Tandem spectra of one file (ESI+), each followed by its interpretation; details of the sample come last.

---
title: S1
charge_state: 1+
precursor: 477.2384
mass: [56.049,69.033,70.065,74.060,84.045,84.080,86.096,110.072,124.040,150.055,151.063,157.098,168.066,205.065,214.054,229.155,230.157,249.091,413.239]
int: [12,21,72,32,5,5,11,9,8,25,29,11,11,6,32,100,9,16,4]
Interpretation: Likely formula C20H36N4O7S ([M+H]+, ion C20H37N4O7S+). Likely class: Polypeptides. (p = 0.96). tR 404 s.
Peaks: 413.239 C19H33N4O6+; 229.155 C11H21N2O3+; 214.054 C9H12NO3S+; 168.066 C8H10NO3+; 157.098 C7H13N2O2+; 151.063 C8H9NO2+•; 150.055 C8H8NO2+; 124.040 C6H6NO2+; 110.072 C5H8N3+; 86.096 C5H12N+; 84.080 C5H10N+; 84.045 C4H6NO+; 74.060 C3H8NO+; 70.065 C4H8N+; 69.033 C4H5O+; 56.049 C3H6N+

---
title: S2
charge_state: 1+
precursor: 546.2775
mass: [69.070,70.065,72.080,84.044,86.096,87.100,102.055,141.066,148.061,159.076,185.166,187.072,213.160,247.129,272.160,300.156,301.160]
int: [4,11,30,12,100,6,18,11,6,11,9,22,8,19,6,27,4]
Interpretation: Likely formula C23H39N5O10 ([M+H]+, ion C23H40N5O10+). Likely class: Carboxylic acids and derivatives. (p = 0.96). tR 402 s.
Structure candidates for C23H39N5O10 [M+H]+, most likely first: CCC(C)C(NC(=O)C(CCC(=O)O)NC(=O)CN)C(=O)NC(C(=O)NC(CCC(=O)O)C(=O)O)C(C)C (in silico), p=0.13; something else, p=0.87
Peaks: 300.156 C13H22N3O5+; 247.129 C10H19N2O5+; 213.160 C11H21N2O2+; 187.072 C7H11N2O4+; 185.166 C10H21N2O+; 159.076 C6H11N2O3+; 148.061 C5H10NO4+; 141.066 C6H9N2O2+; 102.055 C4H8NO2+; 86.096 C5H12N+; 84.044 C4H6NO+; 72.080 C4H10N+; 70.065 C4H8N+; 69.070 C5H9+

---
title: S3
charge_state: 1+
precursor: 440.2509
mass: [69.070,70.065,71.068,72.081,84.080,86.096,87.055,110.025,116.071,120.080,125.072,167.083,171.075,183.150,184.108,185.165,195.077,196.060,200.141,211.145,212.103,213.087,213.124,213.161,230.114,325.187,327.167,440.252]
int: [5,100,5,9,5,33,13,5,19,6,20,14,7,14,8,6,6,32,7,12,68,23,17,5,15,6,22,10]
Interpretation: Likely formula C20H33N5O6 ([M+H]+, ion C20H34N5O6+). (p = 1.00). tR 401 s.
Structure candidates for C20H33N5O6 [M+H]+, most likely first: CCC(C)C(N)C(=O)N1CCCC1C(=O)NC(CC(N)=O)C(=O)N1CCCC1C(=O)O (in silico), p=0.13; something else, p=0.87
Peaks: 440.252 C20H34N5O6+ precursor; 327.167 C14H23N4O5+; 325.187 C15H25N4O4+; 230.114 C9H16N3O4+; 213.161 C11H21N2O2+; 213.124 C10H17N2O3+; 213.087 C9H13N2O4+; 212.103 C9H14N3O3+; 211.145 C11H19N2O2+; 200.141 C9H18N3O2+; 196.060 C9H10NO4+; 195.077 C9H11N2O3+; 185.165 C10H21N2O+; 184.108 C8H14N3O2+; 183.150 C10H19N2O+; 125.072 C6H9N2O+; 120.080 C8H10N+; 116.071 C5H10NO2+; 87.055 C3H7N2O+; 86.096 C5H12N+; 72.081 C4H10N+; 70.065 C4H8N+; 69.070 C5H9+

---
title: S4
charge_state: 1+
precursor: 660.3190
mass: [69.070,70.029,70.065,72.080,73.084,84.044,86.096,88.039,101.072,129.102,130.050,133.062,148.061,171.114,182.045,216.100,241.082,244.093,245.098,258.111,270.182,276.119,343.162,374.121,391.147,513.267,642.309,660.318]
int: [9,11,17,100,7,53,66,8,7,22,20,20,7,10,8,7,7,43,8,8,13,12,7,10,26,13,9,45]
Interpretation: Likely formula C27H45N7O12 ([M+H]+, ion C27H46N7O12+). Likely class: Polypeptides. (p = 0.95). tR 398 s.
Structure candidates for C27H45N7O12 [M+H]+, most likely first: CCC(C)C(N)C(=O)NCC(=O)NC(C(=O)NC(CC(=O)O)C(=O)NC(CCC(N)=O)C(=O)NC(CCC(=O)O)C(=O)O)C(C)C (in silico), p=0.21; something else, p=0.79
Peaks: 660.318 C27H46N7O12+ precursor; 642.309 C27H44N7O11+; 391.147 C14H23N4O9+; 374.121 C14H20N3O9+; 343.162 C14H23N4O6+; 276.119 C10H18N3O6+; 270.182 C13H24N3O3+; 258.111 C11H12N7O+; 244.093 C9H14N3O5+; 241.082 C10H13N2O5+; 216.100 C9H10N7+; 182.045 C8H8NO4+; 133.062 C4H9N2O3+; 130.050 C5H8NO3+; 129.102 C6H13N2O+; 101.072 C4H9N2O+; 88.039 C3H6NO2+; 86.096 C5H12N+; 84.044 C4H6NO+; 72.080 C4H10N+; 70.065 C4H8N+; 70.029 C3H4NO+; 69.070 C5H9+

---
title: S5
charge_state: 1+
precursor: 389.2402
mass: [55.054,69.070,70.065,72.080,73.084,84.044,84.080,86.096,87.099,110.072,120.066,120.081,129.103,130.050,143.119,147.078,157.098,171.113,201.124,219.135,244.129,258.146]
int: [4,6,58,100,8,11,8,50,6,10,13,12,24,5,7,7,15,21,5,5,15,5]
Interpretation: Likely formula C17H32N4O6 ([M+H]+, ion C17H33N4O6+). Likely class: Polypeptides. (p = 0.99). tR 398 s.
Structure candidates for C17H32N4O6 [M+H]+, most likely first: CCC(C)C(N)C(=O)NCC(=O)NC(C(=O)NC(C(=O)O)C(C)O)C(C)C (in silico), p=0.12; something else, p=0.88
Peaks: 258.146 C11H20N3O4+; 244.129 C10H18N3O4+; 219.135 C9H19N2O4+; 201.124 C9H17N2O3+; 171.113 C8H15N2O2+; 157.098 C7H13N2O2+; 147.078 C5H11N2O3+; 143.119 C7H15N2O+; 130.050 C5H8NO3+; 129.103 C6H13N2O+; 120.081 C8H10N+; 120.066 C4H10NO3+; 110.072 C5H8N3+; 86.096 C5H12N+; 84.080 C5H10N+; 84.044 C4H6NO+; 72.080 C4H10N+; 70.065 C4H8N+; 69.070 C5H9+; 55.054 C4H7+

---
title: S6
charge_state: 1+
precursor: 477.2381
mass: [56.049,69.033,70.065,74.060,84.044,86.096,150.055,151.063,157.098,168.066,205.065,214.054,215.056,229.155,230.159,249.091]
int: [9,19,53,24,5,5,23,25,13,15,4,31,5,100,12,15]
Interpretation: The ion is C20H37N4O7S+. Likely class: Polypeptides. (p = 0.97). tR 404 s.
Peaks: 229.155 C11H21N2O3+; 214.054 C9H12NO3S+; 168.066 C8H10NO3+; 157.098 C7H13N2O2+; 151.063 C8H9NO2+•; 150.055 C8H8NO2+; 86.096 C5H12N+; 84.044 C4H6NO+; 74.060 C3H8NO+; 70.065 C4H8N+; 69.033 C4H5O+; 56.049 C3H6N+

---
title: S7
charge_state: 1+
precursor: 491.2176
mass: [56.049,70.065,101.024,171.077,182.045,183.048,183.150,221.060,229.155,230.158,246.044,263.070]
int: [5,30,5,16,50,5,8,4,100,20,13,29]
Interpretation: The ion is C20H35N4O8S+. Likely class: Polypeptides. (p = 1.00). tR 398 s.
Peaks: 246.044 C9H12NO5S+; 229.155 C11H21N2O3+; 183.150 C10H19N2O+; 182.045 C8H8NO4+; 171.077 C7H11N2O3+; 101.024 C4H5O3+; 70.065 C4H8N+; 56.049 C3H6N+

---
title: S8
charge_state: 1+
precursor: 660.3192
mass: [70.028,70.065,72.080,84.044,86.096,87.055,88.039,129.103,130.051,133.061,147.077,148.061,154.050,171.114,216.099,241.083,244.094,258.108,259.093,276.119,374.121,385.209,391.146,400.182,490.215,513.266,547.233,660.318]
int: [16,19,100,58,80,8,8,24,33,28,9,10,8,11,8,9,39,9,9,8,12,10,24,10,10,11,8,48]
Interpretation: Likely formula C27H45N7O12 ([M+H]+, ion C27H46N7O12+). Likely class: Polypeptides. (p = 0.95). tR 398 s.
Structure candidates for C27H45N7O12 [M+H]+, most likely first: CCC(C)C(N)C(=O)NCC(=O)NC(C(=O)NC(CC(=O)O)C(=O)NC(CCC(N)=O)C(=O)NC(CCC(=O)O)C(=O)O)C(C)C (in silico), p=0.21; something else, p=0.79
Peaks: 660.318 C27H46N7O12+ precursor; 490.215 C19H32N5O10+; 391.146 C14H23N4O9+; 374.121 C14H20N3O9+; 276.119 C10H18N3O6+; 259.093 C10H15N2O6+; 171.114 C8H15N2O2+; 154.050 C7H8NO3+; 148.061 C5H10NO4+; 147.077 C5H11N2O3+; 133.061 C4H9N2O3+; 130.051 C5H8NO3+; 129.103 C6H13N2O+; 88.039 C3H6NO2+; 87.055 C3H7N2O+; 86.096 C5H12N+; 84.044 C4H6NO+; 72.080 C4H10N+; 70.065 C4H8N+; 70.028 C3H4NO+

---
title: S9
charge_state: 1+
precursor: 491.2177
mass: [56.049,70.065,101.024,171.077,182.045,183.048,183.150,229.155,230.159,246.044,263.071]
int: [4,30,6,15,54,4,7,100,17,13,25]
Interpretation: The ion is C20H35N4O8S+. Likely class: Polypeptides. (p = 1.00). tR 398 s.
Peaks: 246.044 C9H12NO5S+; 229.155 C11H21N2O3+; 183.150 C10H19N2O+; 182.045 C8H8NO4+; 171.077 C7H11N2O3+; 101.024 C4H5O3+; 70.065 C4H8N+; 56.049 C3H6N+

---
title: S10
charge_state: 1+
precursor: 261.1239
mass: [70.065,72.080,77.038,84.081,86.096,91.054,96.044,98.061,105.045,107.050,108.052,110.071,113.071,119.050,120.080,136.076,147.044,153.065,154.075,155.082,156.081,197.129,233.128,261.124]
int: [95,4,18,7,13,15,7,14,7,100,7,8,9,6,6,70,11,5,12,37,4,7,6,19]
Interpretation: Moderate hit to cyclo(tyrosyl-prolyl), O=C1C(Cc2ccc(O)cc2)N=C(O)C2CCCN12; C14H16N2O3 as [M+H]+. The formula is firmer than the structure. Belongs to Carboxylic acids and derivatives. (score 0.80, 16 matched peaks). tR 404 s.
Peaks: 261.124 C14H17N2O3+ precursor; 233.128 C13H17N2O2+; 155.082 C7H11N2O2+; 154.075 C7H10N2O2+•; 153.065 C7H9N2O2+; 147.044 C9H7O2+; 136.076 C8H10NO+; 119.050 C8H7O+; 113.071 C5H9N2O+; 107.050 C7H7O+; 105.045 C6H5N2+; 98.061 C5H8NO+; 91.054 C7H7+; 70.065 C4H8N+

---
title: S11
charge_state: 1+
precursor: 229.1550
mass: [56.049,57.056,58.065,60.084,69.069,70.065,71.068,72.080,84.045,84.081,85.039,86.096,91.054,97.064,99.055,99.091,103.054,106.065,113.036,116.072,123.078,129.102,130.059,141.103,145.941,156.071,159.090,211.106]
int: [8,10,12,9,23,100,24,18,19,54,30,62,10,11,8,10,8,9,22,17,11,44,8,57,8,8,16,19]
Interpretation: The ion is C11H21N2O3+. Likely class: Carboxylic acids and derivatives. (p = 0.92). tR 398 s.
Structure candidates for C11H20N2O3 [M+H]+, most likely first: Pro-ile, CCC(C)C(NC(=O)C1CCCN1)C(=O)O, p=0.14; something else, p=0.86
Peaks: 141.103 C7H13N2O+; 129.102 C6H13N2O+; 116.072 C5H10NO2+; 106.065 C7H8N+; 103.054 C8H7+; 99.091 C5H11N2+; 99.055 C4H7N2O+; 97.064 C6H9O+; 91.054 C7H7+; 86.096 C5H12N+; 85.039 C3H5N2O+; 84.081 C5H10N+; 84.045 C4H6NO+; 70.065 C4H8N+; 58.065 C3H8N+; 56.049 C3H6N+

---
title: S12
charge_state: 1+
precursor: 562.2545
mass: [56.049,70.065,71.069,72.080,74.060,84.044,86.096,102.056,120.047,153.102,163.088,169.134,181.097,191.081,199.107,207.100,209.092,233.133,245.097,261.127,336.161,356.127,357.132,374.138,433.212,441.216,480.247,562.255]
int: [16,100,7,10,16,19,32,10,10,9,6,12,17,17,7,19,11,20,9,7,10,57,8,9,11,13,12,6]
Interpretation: Likely formula C23H39N5O9S ([M+H]+, ion C23H40N5O9S+). Likely class: Polypeptides. (p = 0.95). tR 405 s.
Peaks: 562.255 C23H40N5O9S+ precursor; 480.247 C22H34N5O7+; 433.212 C18H33N4O6S+; 374.138 C15H24N3O6S+; 356.127 C15H22N3O5S+; 209.092 C10H13N2O3+; 207.100 C10H13N3O2+•; 191.081 C8H9N5O+•; 181.097 C9H13N2O2+; 169.134 C9H17N2O+; 153.102 C8H13N2O+; 102.056 C4H8NO2+; 86.096 C5H12N+; 84.044 C4H6NO+; 74.060 C3H8NO+; 70.065 C4H8N+; 56.049 C3H6N+

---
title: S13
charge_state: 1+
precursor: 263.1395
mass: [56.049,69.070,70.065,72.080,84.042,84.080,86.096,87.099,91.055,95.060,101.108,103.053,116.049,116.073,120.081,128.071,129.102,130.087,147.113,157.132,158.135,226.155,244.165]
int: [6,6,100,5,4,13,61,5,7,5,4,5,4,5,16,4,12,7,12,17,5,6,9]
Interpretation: The ion is C14H19N2O3+. Likely class: Carboxylic acids and derivatives. Possibly formed in the source. (p = 0.99). tR 400 s.
Peaks: 147.113 C6H15N2O2+; 130.087 C6H12NO2+; 129.102 C6H13N2O+; 128.071 C6H10NO2+; 120.081 C8H10N+; 116.049 C8H6N+; 101.108 C5H13N2+; 95.060 C5H7N2+; 91.055 C7H7+; 86.096 C5H12N+; 84.080 C5H10N+; 72.080 C4H10N+; 70.065 C4H8N+; 69.070 C5H9+

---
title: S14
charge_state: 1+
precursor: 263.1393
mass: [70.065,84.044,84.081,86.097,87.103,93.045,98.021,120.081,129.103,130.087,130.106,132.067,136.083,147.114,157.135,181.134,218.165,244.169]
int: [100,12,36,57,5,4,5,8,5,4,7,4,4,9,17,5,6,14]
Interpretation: The ion is C14H19N2O3+. Likely class: Carboxylic acids and derivatives. Possibly formed in the source. (p = 0.99). tR 403 s.
Peaks: 181.134 C10H17N2O+; 130.087 C6H12NO2+; 129.103 C6H13N2O+; 120.081 C8H10N+; 93.045 C5H5N2+; 86.097 C5H12N+; 84.081 C5H10N+; 84.044 C4H6NO+; 70.065 C4H8N+

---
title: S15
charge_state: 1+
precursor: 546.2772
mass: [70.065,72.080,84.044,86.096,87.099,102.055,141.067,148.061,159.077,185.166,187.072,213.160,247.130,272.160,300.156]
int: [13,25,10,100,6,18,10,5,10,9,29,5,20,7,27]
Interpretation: Likely formula C23H39N5O10 ([M+H]+, ion C23H40N5O10+). Likely class: Carboxylic acids and derivatives. (p = 0.97). tR 402 s.
Structure candidates for C23H39N5O10 [M+H]+, most likely first: CCC(C)C(NC(=O)C(CCC(=O)O)NC(=O)CN)C(=O)NC(C(=O)NC(CCC(=O)O)C(=O)O)C(C)C (in silico), p=0.13; something else, p=0.87
Peaks: 300.156 C13H22N3O5+; 272.160 C12H22N3O4+; 247.130 C10H19N2O5+; 213.160 C11H21N2O2+; 187.072 C7H11N2O4+; 185.166 C10H21N2O+; 159.077 C6H11N2O3+; 148.061 C5H10NO4+; 141.067 C6H9N2O2+; 102.055 C4H8NO2+; 86.096 C5H12N+; 84.044 C4H6NO+; 72.080 C4H10N+; 70.065 C4H8N+

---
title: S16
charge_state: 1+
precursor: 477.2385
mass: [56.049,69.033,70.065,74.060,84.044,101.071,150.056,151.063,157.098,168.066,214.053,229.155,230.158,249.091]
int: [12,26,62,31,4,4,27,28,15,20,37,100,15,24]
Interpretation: The ion is C20H37N4O7S+. Likely class: Polypeptides. (p = 0.97). tR 405 s.
Peaks: 229.155 C11H21N2O3+; 214.053 C9H12NO3S+; 168.066 C8H10NO3+; 157.098 C7H13N2O2+; 151.063 C8H9NO2+•; 150.056 C8H8NO2+; 101.071 C4H9N2O+; 84.044 C4H6NO+; 74.060 C3H8NO+; 70.065 C4H8N+; 69.033 C4H5O+; 56.049 C3H6N+

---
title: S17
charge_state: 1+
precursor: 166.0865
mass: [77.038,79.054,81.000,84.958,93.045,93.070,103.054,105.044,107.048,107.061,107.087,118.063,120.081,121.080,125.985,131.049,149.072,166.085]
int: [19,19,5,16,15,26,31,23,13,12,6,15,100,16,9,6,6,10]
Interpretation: Likely formula C9H11NO2 ([M+H]+, ion C9H12NO2+). (p = 0.91). tR 400 s.
Structure candidates for C9H11NO2 [M+H]+, most likely first: Phenylalanine, NC(Cc1ccccc1)C(=O)O, p=0.43; something else, p=0.57
Peaks: 166.085 C9H12NO2+ precursor; 131.049 C9H7O+; 120.081 C8H10N+; 107.048 C7H7O+; 103.054 C8H7+; 93.070 C7H9+; 79.054 C6H7+; 77.038 C6H5+

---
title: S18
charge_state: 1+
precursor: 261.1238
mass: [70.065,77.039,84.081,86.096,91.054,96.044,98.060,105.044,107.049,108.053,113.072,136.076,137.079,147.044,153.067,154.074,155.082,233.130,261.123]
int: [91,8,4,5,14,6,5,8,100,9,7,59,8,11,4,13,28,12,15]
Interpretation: [M+H]+ of C14H16N2O3. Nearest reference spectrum cyclo(tyrosyl-prolyl), O=C1C(Cc2ccc(O)cc2)N=C(O)C2CCCN12; the fit is partial, so an isomer is as likely. Compound class: Organic acids and derivatives / Carboxylic acids and derivatives. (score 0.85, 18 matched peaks). tR 405 s.
Peaks: 261.123 C14H17N2O3+ precursor; 233.130 C13H17N2O2+; 155.082 C7H11N2O2+; 154.074 C7H10N2O2+•; 153.067 C7H9N2O2+; 147.044 C9H7O2+; 136.076 C8H10NO+; 113.072 C5H9N2O+; 107.049 C7H7O+; 105.044 C6H5N2+; 98.060 C5H8NO+; 91.054 C7H7+; 70.065 C4H8N+

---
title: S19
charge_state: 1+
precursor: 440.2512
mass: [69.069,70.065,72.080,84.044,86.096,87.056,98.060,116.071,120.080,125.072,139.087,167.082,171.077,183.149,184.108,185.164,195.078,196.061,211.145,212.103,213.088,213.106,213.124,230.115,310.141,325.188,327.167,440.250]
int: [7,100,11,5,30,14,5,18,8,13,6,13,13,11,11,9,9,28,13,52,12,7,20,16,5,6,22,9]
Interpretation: Likely formula C20H33N5O6 ([M+H]+, ion C20H34N5O6+). (p = 1.00). tR 401 s.
Structure candidates for C20H33N5O6 [M+H]+, most likely first: CCC(C)C(N)C(=O)N1CCCC1C(=O)NC(CC(N)=O)C(=O)N1CCCC1C(=O)O (in silico), p=0.13; something else, p=0.87
Peaks: 440.250 C20H34N5O6+ precursor; 327.167 C14H23N4O5+; 325.188 C15H25N4O4+; 230.115 C9H16N3O4+; 213.124 C10H17N2O3+; 213.088 C9H13N2O4+; 212.103 C9H14N3O3+; 211.145 C11H19N2O2+; 184.108 C8H14N3O2+; 183.149 C10H19N2O+; 171.077 C7H11N2O3+; 167.082 C8H11N2O2+; 139.087 C7H11N2O+; 125.072 C6H9N2O+; 120.080 C8H10N+; 116.071 C5H10NO2+; 98.060 C5H8NO+; 87.056 C3H7N2O+; 86.096 C5H12N+; 72.080 C4H10N+; 70.065 C4H8N+; 69.069 C5H9+

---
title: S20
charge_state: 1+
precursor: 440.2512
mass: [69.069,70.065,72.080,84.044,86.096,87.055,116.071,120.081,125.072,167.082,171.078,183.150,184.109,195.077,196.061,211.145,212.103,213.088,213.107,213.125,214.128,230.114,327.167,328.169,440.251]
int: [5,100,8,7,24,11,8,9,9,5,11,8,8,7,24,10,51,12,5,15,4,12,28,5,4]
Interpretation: Likely formula C20H33N5O6 ([M+H]+, ion C20H34N5O6+). (p = 1.00). tR 401 s.
Structure candidates for C20H33N5O6 [M+H]+, most likely first: CCC(C)C(N)C(=O)N1CCCC1C(=O)NC(CC(N)=O)C(=O)N1CCCC1C(=O)O (in silico), p=0.13; something else, p=0.87
Peaks: 440.251 C20H34N5O6+ precursor; 327.167 C14H23N4O5+; 230.114 C9H16N3O4+; 213.125 C10H17N2O3+; 213.088 C9H13N2O4+; 212.103 C9H14N3O3+; 211.145 C11H19N2O2+; 196.061 C9H10NO4+; 195.077 C9H11N2O3+; 184.109 C8H14N3O2+; 183.150 C10H19N2O+; 167.082 C8H11N2O2+; 125.072 C6H9N2O+; 120.081 C8H10N+; 116.071 C5H10NO2+; 87.055 C3H7N2O+; 86.096 C5H12N+; 84.044 C4H6NO+; 72.080 C4H10N+; 70.065 C4H8N+; 69.069 C5H9+

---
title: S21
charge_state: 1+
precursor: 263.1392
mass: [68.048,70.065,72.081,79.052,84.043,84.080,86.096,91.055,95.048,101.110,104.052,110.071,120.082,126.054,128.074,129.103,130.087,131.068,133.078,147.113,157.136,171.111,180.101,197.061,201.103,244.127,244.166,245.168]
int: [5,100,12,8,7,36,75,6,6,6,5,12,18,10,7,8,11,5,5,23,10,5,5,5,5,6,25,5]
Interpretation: The ion is C14H19N2O3+. Likely class: Carboxylic acids and derivatives. Possibly formed in the source. (p = 0.99). tR 402 s.
Peaks: 201.103 C12H13N2O+; 147.113 C6H15N2O2+; 130.087 C6H12NO2+; 129.103 C6H13N2O+; 120.082 C8H10N+; 91.055 C7H7+; 86.096 C5H12N+; 84.080 C5H10N+; 72.081 C4H10N+; 70.065 C4H8N+

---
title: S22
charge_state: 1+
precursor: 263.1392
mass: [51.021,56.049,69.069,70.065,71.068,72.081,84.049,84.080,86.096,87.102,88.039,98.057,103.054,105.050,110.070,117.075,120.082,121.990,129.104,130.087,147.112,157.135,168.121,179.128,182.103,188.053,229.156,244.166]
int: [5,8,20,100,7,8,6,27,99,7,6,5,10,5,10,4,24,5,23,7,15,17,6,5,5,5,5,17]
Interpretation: The ion is C14H19N2O3+. Likely class: Carboxylic acids and derivatives. Possibly formed in the source. (p = 0.99). tR 401 s.
Peaks: 147.112 C6H15N2O2+; 130.087 C6H12NO2+; 120.082 C8H10N+; 103.054 C8H7+; 88.039 C3H6NO2+; 86.096 C5H12N+; 84.080 C5H10N+; 72.081 C4H10N+; 70.065 C4H8N+; 69.069 C5H9+

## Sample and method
Sample origin: Pseudomonas aeruginosa
Instrument: timsTOF Pro
Material: bacterial cell pellet
Strain: isolate MHH16563
Time: grown to OD600 about 2
Extract: methanol
Medium: LB medium
Method: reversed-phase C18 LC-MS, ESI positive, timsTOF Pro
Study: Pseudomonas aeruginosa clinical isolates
